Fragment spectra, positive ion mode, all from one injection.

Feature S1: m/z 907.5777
216.0637 ... 4 / 282.2803 ... 4 / 313.2733 ... 66 [C19H37O3+] / 314.2764 ... 13 / 393.2407 ... 7 / 436.2829 ... 21 / 437.2852 ... 7 / 454.2924 ... 100 / 455.2961 ... 22 / 456.3004 ... 6
Identity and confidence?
Ion formula C42H89N2O14P2+; adduct and structure open. Class: Glycerophospholipids. Estimated probability 1.00. Elutes at 396 s.

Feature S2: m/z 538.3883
86.0955 ... 5 [C5H12N+] / 104.1070 ... 38 [C5H14NO+] / 105.1099 ... 6 / 125.0006 ... 3 / 151.0784 ... 3 / 184.0727 ... 100 [C5H15NO4P+] / 185.0753 ... 8 / 264.2699 ... 5 / 282.2828 ... 6 / 355.3266 ... 4 / 538.3881 ... 21 [C27H57NO7P+ (precursor)]
Annotation?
lysophosphatidylcholine; LPC 19:0; C27H56NO7P; [M+H]+. Elutes at 469 s.

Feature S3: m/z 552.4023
86.0935 ... 3 / 104.1075 ... 32 [C5H14NO+] / 104.9912 ... 5 / 105.0696 ... 4 / 105.1113 ... 5 / 111.0822 ... 5 / 136.0680 ... 3 / 152.0727 ... 5 / 166.0852 ... 6 [C9H12NO2+] / 167.0312 ... 4 / 177.1120 ... 3 / 184.0723 ... 100 [C5H15NO4P+] / 185.0751 ... 8 / 198.1533 ... 4 / 199.0337 ... 5 / 210.0807 ... 6 / 211.0942 ... 3 / 212.0928 ... 3 / 223.0974 ... 3 / 233.0923 ... 3 / 258.1115 ... 5 / 266.0739 ... 3 / 298.3451 ... 5 [C20H44N+] / 299.1127 ... 4 / 301.1403 ... 7 [C11H26O7P+] / 310.1083 ... 3 / 311.2849 ... 3 / 333.1350 ... 4 / 363.1730 ... 5 / 497.1806 ... 3 / 534.3877 ... 4 / 535.3884 ... 4 / 550.3475 ... 3 / 550.3960 ... 4 / 550.6298 ... 23 / 552.4027 ... 24 [C28H59NO7P+ (precursor)]
What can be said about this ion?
Fragments are those of a lysophosphatidylcholine. Mass fits LPC 20:0, C28H58NO7P, as [M+H]+. Elutes at 497 s.

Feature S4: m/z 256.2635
71.0503 ... 2 / 72.0879 ... 2 / 74.0581 ... 2 / 83.0855 ... 2 [C6H11+] / 86.0948 ... 1 / 88.0753 ... 16 [C4H10NO+] / 95.0858 ... 2 [C7H11+] / 97.0658 ... 1 / 102.0910 ... 10 [C5H12NO+] / 109.1031 ... 2 / 111.0772 ... 1 / 114.0906 ... 2 [C6H12NO+] / 116.1067 ... 3 [C6H14NO+] / 125.0947 ... 6 / 130.1215 ... 3 [C7H16NO+] / 134.1064 ... 2 / 135.1236 ... 3 / 149.1303 ... 2 / 151.1463 ... 2 / 153.1288 ... 1 / 158.1567 ... 4 / 158.9835 ... 1 / 172.1670 ... 3 / 174.0517 ... 2 / 175.0647 ... 1 / 186.0550 ... 6 / 186.1895 ... 3 / 215.0908 ... 1 / 256.2629 ... 100 [C16H34NO+ (precursor)]
Best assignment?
C16H34NO+; most likely C16H33NO as [M+H]+. No structure assigned. Estimated probability 0.91. Elutes at 498 s.

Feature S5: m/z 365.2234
209.0553 ... 3 / 223.0830 ... 3 / 237.0724 ... 4 / 238.0757 ... 18 / 251.0818 ... 100 [C15H11N2O2+] / 252.0878 ... 43 / 253.0959 ... 37 [C15H13N2O2+] / 254.1007 ... 6 / 265.0961 ... 54 [C16H13N2O2+] / 266.0992 ... 13 / 285.3028 ... 6 / 350.1982 ... 11 [C22H26N2O2+•] / 365.2232 ... 22
What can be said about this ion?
C23H29N2O2+; most likely C23H28N2O2 as [M+H]+. No structure assigned. Class: Anthracenes. Estimated probability 0.96. Elutes at 550 s.
Ranked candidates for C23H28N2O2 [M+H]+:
1-(methylamino)-4-(octylamino)anthracene-9,10-dione, CCCCCCCCNc1ccc(NC)c2c1C(=O)c1ccccc1C2=O, p=0.47
1-(2-ethylhexylamino)-4-(methylamino)anthracene-9,10-dione, CCCCC(CC)CNc1ccc(NC)c2c1C(=O)c1ccccc1C2=O, p=0.18
other, p=0.35

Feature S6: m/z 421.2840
238.0723 ... 3 / 239.0796 ... 4 / 251.0812 ... 100 [C15H11N2O2+] / 252.0844 ... 12 / 308.1526 ... 16 / 309.1582 ... 21 [C19H21N2O2+] / 321.1595 ... 50 [C20H21N2O2+] / 322.1632 ... 14 / 350.1988 ... 24 [C22H26N2O2+•] / 351.2036 ... 9 / 363.2084 ... 4 / 421.2841 ... 35 [C27H37N2O2+ (precursor)]
Which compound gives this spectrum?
C27H37N2O2+; most likely C27H36N2O2 as [M+H]+. No structure assigned. Class: Anthracenes. Estimated probability 0.99. Elutes at 619 s.
Ranked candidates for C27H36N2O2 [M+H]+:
1-(2-ethylhexylamino)-4-(pentylamino)anthracene-9,10-dione, CCCCCNc1ccc(NCC(CC)CCCC)c2c1C(=O)c1ccccc1C2=O, p=0.10
CCCCCCCCNc1ccc(NCCCCC)c2c1C(=O)c1ccccc1C2=O (in silico), p=0.09
CCCCC(CC)CNc1ccc(NCCC(C)C)c2c1C(=O)c1ccccc1C2=O, p=0.09
other, p=0.72

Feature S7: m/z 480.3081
95.0847 ... 4 / 155.0095 ... 5 [C3H8O5P+] / 184.0745 ... 3 / 216.0642 ... 4 / 265.2544 ... 5 / 308.2966 ... 10 / 309.2975 ... 4 / 339.2896 ... 100 [C21H39O3+] / 340.2928 ... 22
What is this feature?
Level 3: LPE 18:1 | C23H46NO7P | [M+H]+. Elutes at 406 s.

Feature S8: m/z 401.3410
81.0692 ... 16 [C6H9+] / 83.0870 ... 6 / 93.0685 ... 7 / 95.0856 ... 20 [C7H11+] / 97.1003 ... 6 [C7H13+] / 105.0727 ... 7 / 107.0848 ... 20 [C8H11+] / 109.1005 ... 25 [C8H13+] / 111.1177 ... 6 / 121.1026 ... 12 / 123.1165 ... 8 [C9H15+] / 131.0851 ... 7 [C10H11+] / 133.1025 ... 8 / 135.0840 ... 6 / 145.1013 ... 13 [C11H13+] / 147.1184 ... 11 / 149.1355 ... 7 / 157.1000 ... 19 [C12H13+] / 159.1156 ... 20 [C12H15+] / 163.1118 ... 6 [C11H15O+] / 171.1178 ... 8 / 175.1116 ... 32 [C12H15O+] / 177.1274 ... 8 [C12H17O+] / 190.8332 ... 6 / 193.1965 ... 7 / 229.1609 ... 8 / 239.1793 ... 7 / 245.2261 ... 6 [C18H29+] / 247.2440 ... 9 / 253.1972 ... 6 / 303.2676 ... 6 [C21H35O+ (loss of C6H10O)] / 365.3196 ... 13 [C27H41+ (loss of 2 H2O)] / 366.3297 ... 8 / 383.3322 ... 22 / 384.3361 ... 14 / 401.3409 ... 100 [C27H45O2+ (precursor)]
What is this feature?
Ion formula C27H45O2+; adduct and structure open. Class: Steroids and steroid derivatives. Estimated probability 1.00. Elutes at 579 s.
Ranked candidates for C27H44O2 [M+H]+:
alfacalcidol, C=C1C(=CC=C2CCCC3(C)C2CCC3C(C)CCCC(C)C)CC(O)CC1O, p=0.27
7-Oxocholesterol, CC(C)CCCC(C)C1CCC2C3C(=O)C=C4CC(O)CCC4(C)C3CCC12C, p=0.09
Colestolone, CC(C)CCCC(C)C1CC(=O)C2=C3CCC4CC(O)CCC4(C)C3CCC21C, p=0.05
Calcidiol, C=C1CCC(O)CC1=CC=C1CCCC2(C)C1CCC2C(C)CCCC(C)(C)O, p=0.03
other, p=0.56

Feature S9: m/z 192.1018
72.0797 ... 6 [C4H10N+] / 84.0800 ... 10 [C5H10N+] / 93.0612 ... 4 / 106.0618 ... 5 / 107.0482 ... 9 [C7H7O+ (loss of C4H7NO)] / 107.0715 ... 11 / 109.0850 ... 4 / 121.0861 ... 6 / 132.9622 ... 6 / 134.0597 ... 20 [C8H8NO+ (loss of C3H6O)] / 135.0470 ... 6 / 142.9533 ... 8 / 146.0722 ... 4 / 149.0477 ... 9 [C8H7NO2+•] / 149.0840 ... 28 [C9H11NO+•] / 149.9391 ... 4 / 150.0901 ... 62 [C9H12NO+ (loss of C2H2O)] / 151.0923 ... 4 / 159.0570 ... 4 / 176.0683 ... 4 / 182.0763 ... 5 / 192.1012 ... 100 [C11H14NO2+ (precursor)]
Annotation?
Ion formula C11H14NO2+; adduct and structure open. Estimated probability 0.98. Elutes at 185 s.

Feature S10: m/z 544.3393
184.0730 ... 35 [C5H15NO4P+] / 270.1857 ... 6 [C18H24NO+] / 271.1888 ... 7 [C15H27O4+] / 272.2005 ... 100 [C18H26NO+] / 273.2038 ... 21 / 274.2082 ... 3
Annotation?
Ion formula C28H51NO7P+; adduct and structure open. Class: Glycerophospholipids. Estimated probability 0.99. Elutes at 382 s.

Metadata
Mass spectrometer: impact
This injection: run type: medium control; time: 72 h; medium: Winstanley artificial sputum medium; setting: static 24-well plate, 37 C
Project: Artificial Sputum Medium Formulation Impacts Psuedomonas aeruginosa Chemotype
